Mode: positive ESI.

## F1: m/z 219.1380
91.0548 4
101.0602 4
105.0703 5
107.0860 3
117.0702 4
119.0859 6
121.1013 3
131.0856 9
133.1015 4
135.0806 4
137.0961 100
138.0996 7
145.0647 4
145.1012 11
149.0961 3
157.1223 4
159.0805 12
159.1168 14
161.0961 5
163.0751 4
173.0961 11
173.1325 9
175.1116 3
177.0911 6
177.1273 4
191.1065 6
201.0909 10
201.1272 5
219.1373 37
Fragments: 159.1168 C12H15+, 137.0961 C9H13O+. Composition C14H19O2+; not identified further. Estimated probability 1.00. Elutes at 8.7 min.

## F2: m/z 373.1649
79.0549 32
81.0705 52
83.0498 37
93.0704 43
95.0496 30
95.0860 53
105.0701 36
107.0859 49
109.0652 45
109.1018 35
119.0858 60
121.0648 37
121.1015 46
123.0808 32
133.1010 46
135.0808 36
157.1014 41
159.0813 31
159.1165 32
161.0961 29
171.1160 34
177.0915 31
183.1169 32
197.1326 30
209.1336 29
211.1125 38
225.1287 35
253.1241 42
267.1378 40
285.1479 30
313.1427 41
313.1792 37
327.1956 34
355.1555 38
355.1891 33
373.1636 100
Composition C21H25O6+; not identified further. Estimated probability 1.00. Elutes at 8.5 min.

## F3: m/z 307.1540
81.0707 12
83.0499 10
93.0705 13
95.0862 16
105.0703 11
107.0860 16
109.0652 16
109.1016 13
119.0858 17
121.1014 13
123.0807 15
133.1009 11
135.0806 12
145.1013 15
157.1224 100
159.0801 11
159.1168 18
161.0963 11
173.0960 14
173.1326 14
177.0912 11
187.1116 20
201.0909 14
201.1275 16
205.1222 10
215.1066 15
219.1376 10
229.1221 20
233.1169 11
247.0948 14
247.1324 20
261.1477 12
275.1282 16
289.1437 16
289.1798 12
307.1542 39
Peaks explained: 229.1221 C15H17O2+, 187.1116 C13H15O+, 157.1224 C9H17O2+. Likely formula C17H22O5 ([M+H]+, ion C17H23O5+). Estimated probability 0.76. Elutes at 8.6 min.

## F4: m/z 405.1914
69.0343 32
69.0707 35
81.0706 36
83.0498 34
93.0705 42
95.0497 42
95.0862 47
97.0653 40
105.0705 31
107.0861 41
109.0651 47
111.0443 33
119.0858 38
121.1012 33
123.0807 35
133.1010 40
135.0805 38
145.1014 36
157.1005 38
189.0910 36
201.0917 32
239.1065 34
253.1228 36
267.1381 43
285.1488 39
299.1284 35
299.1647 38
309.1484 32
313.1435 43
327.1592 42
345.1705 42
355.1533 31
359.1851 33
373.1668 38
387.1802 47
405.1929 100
Peaks explained: 387.1802 C22H27O6+, 313.1435 C19H21O4+, 109.0651 C7H9O+, 95.0862 C7H11+. Likely formula C22H28O7 ([M+H]+, ion C22H29O7+). Estimated probability 0.71. Elutes at 8.5 min.

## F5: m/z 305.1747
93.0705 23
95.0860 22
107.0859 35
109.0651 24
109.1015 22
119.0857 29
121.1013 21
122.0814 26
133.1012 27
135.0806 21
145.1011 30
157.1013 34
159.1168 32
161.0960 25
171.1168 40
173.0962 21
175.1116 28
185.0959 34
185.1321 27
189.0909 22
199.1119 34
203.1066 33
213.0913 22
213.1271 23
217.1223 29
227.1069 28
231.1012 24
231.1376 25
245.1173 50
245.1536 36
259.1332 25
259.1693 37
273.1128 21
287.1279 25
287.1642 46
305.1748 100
Assigned ions: 287.1642 C18H23O3+, 259.1693 C17H23O2+, 245.1536 C16H21O2+, 245.1173 C15H17O3+, 171.1168 C13H15+, 107.0859 C8H11+. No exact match. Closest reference: parthenolide, C=C1C(=O)OC2C1CCC(C)=CCCC1(C)OC21 ([M+H]+ 249.1485), shifted by +56.0262 (+C3H4O). 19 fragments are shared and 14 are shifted. Likely C18H24O4, observed as [M+H]+. The link is tentative. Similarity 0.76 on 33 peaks. Elutes at 8.5 min.

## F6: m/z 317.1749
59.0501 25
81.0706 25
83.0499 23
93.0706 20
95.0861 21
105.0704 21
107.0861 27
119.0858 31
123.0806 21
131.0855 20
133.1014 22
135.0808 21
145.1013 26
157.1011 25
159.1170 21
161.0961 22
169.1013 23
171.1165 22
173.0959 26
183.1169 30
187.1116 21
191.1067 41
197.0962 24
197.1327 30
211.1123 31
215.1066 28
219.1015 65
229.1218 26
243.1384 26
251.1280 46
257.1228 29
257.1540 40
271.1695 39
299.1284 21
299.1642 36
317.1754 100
Peaks explained: 251.1280 C14H19O4+, 219.1015 C13H15O3+. Composition C19H25O4+; not identified further. Estimated probability 1.00. Elutes at 8.8 min.

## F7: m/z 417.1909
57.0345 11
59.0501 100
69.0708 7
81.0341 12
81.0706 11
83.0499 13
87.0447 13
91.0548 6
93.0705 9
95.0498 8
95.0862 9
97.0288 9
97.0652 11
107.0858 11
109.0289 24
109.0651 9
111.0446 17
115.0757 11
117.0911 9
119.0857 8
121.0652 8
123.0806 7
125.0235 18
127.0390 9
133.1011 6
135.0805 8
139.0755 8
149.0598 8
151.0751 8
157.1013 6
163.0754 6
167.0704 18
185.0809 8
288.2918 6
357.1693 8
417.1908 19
Fragments: 167.0704 C9H11O3+, 125.0235 C6H5O3+, 111.0446 C6H7O2+, 109.0289 C6H5O2+, 83.0499 C5H7O+, 59.0501 C3H7O+. Composition C23H29O7+; not identified further. Estimated probability 1.00. Elutes at 8.5 min.

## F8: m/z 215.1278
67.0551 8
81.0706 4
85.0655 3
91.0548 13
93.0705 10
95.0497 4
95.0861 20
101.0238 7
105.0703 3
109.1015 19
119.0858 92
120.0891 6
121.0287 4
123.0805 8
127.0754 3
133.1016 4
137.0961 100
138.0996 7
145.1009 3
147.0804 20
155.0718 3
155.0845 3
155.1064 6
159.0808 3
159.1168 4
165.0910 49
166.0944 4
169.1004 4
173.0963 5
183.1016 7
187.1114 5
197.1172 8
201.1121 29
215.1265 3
Assigned ions: 201.1121 C10H17O4+, 165.0910 C10H13O2+, 137.0961 C9H13O+, 119.0858 C9H11+. Level 3: related to the [M+H]+ ion of 10-Methoxy-10-oxodecanoic acid, COC(=O)CCCCCCCCC(=O)O, with -H2 (-2.0157 Da). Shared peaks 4, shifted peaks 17. That gives C11H18O4 ([M+H]+). Treat the relationship as a lead only. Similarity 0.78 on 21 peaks. Elutes at 8.6 min.

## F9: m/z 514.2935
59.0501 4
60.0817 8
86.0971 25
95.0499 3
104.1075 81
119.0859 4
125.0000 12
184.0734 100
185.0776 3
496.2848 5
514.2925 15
Fragments: 496.2848 C26H43NO6P+, 184.0734 C5H15NO4P+, 125.0000 C2H6O4P+, 104.1075 C5H14NO+, 86.0971 C5H12N+, 60.0817 C3H10N+. lysophosphatidylcholine; LPC 18:5; C26H44NO7P; [M+H]+. Elutes at 8.6 min.

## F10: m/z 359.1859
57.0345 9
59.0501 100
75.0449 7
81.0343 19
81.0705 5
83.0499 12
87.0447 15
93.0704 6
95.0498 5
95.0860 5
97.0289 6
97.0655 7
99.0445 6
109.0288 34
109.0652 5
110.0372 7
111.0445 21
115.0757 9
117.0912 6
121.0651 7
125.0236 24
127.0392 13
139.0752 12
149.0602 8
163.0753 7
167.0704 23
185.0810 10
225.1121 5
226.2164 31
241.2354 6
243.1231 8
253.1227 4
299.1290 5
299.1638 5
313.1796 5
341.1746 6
Composition C21H27O5+; not identified further. Estimated probability 1.00. Elutes at 8.4 min.

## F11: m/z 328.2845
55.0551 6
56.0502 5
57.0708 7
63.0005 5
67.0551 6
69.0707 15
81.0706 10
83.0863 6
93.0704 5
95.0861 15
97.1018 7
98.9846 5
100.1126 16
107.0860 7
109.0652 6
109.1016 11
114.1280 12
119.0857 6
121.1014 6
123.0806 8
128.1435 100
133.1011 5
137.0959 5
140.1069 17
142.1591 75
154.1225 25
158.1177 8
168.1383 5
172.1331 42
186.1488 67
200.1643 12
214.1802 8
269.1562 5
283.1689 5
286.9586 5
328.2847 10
Peaks explained: 186.1488 C10H20NO2+, 172.1331 C9H18NO2+, 154.1225 C9H16NO+, 142.1591 C9H20N+, 140.1069 C8H14NO+, 128.1435 C8H18N+. Composition C19H38NO3+; not identified further. Estimated probability 0.99. Elutes at 8.7 min.

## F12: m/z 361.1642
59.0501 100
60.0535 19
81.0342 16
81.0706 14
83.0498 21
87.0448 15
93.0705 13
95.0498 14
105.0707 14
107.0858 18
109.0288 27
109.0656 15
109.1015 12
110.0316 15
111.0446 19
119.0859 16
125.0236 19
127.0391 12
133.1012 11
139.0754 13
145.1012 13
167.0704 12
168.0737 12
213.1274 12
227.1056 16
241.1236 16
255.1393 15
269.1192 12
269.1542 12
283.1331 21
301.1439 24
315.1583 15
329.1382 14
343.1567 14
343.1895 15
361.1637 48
Fragment formulas: 301.1439 C18H21O4+, 283.1331 C18H19O3+, 125.0236 C6H5O3+, 109.0288 C6H5O2+, 83.0498 C5H7O+, 59.0501 C3H7O+. Likely formula C20H24O6 ([M+H]+, ion C20H25O6+). Estimated probability 0.91. Elutes at 8.6 min.

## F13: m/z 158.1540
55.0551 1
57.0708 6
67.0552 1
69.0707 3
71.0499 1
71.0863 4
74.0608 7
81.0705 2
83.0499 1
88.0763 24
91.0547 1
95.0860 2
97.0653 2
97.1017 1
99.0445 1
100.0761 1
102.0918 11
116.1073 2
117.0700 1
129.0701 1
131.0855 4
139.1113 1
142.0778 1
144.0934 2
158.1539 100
Composition C9H20NO+; not identified further. Estimated probability 1.00. Elutes at 8.4 min.

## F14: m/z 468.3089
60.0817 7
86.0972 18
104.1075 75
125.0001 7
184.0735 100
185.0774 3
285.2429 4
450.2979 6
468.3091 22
Main product ions: 184.0735 C5H15NO4P+, 125.0001 C2H6O4P+, 104.1075 C5H14NO+, 86.0972 C5H12N+. [M+H]+ of LPC 14:0, C22H46NO7P (rule-based lipid annotation). Elutes at 8.8 min.

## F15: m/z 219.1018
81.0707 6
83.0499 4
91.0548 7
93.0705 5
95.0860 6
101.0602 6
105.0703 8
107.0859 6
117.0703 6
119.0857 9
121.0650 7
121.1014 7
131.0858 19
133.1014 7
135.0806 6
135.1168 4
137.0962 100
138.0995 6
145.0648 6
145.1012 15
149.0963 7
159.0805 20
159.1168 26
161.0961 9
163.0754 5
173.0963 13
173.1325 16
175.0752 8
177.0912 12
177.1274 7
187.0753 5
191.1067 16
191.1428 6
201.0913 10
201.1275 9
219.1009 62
Main product ions: 159.0805 C11H11O+, 137.0962 C9H13O+. Composition C13H15O3+; not identified further. Estimated probability 1.00. Elutes at 8.8 min.

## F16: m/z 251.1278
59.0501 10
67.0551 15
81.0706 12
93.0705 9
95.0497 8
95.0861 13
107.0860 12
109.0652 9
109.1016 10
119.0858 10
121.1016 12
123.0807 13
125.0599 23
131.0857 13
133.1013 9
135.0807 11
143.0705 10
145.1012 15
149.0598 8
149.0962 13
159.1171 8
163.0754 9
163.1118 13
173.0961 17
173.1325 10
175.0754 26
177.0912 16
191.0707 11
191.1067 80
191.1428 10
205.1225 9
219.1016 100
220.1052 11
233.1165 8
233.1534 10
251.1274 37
Fragments: 219.1016 C13H15O3+, 191.1067 C12H15O2+. Composition C14H19O4+; not identified further. Estimated probability 1.00. Elutes at 8.8 min.

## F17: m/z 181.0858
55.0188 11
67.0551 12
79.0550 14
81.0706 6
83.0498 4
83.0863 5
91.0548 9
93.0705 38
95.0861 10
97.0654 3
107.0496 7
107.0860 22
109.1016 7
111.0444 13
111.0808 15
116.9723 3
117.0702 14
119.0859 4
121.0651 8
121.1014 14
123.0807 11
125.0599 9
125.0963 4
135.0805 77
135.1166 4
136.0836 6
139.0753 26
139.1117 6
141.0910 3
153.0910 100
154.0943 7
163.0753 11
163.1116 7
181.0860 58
Fragments: 153.0910 C9H13O2+, 139.0753 C8H11O2+, 135.0805 C9H11O+, 111.0808 C7H11O+, 107.0860 C8H11+, 93.0705 C7H9+. Composition C10H13O3+; not identified further. Estimated probability 1.00. Elutes at 8.8 min.

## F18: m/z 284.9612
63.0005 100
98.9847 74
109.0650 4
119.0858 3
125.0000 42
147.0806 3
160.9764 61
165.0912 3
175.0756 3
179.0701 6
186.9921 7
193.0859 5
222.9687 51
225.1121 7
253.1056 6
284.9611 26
Likely formula C6H12Cl3O4P ([M+H]+, ion C6H13Cl3O4P+). Class: Organic phosphoric acids and derivatives. Estimated probability 0.98. Elutes at 8.6 min.
Candidates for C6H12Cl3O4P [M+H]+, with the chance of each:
  Tris(2-chloroethyl) phosphate, O=P(OCCCl)(OCCCl)OCCCl: 0.36
  not listed: 0.64

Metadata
Source given for the study: environmental samples
Preparation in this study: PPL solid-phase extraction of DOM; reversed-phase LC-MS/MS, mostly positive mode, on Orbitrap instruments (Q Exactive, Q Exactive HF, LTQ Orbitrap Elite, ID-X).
Extract: PPL solid-phase extraction
Material: algae extract 15% in marine DOM
Method: laboratory 12
Study: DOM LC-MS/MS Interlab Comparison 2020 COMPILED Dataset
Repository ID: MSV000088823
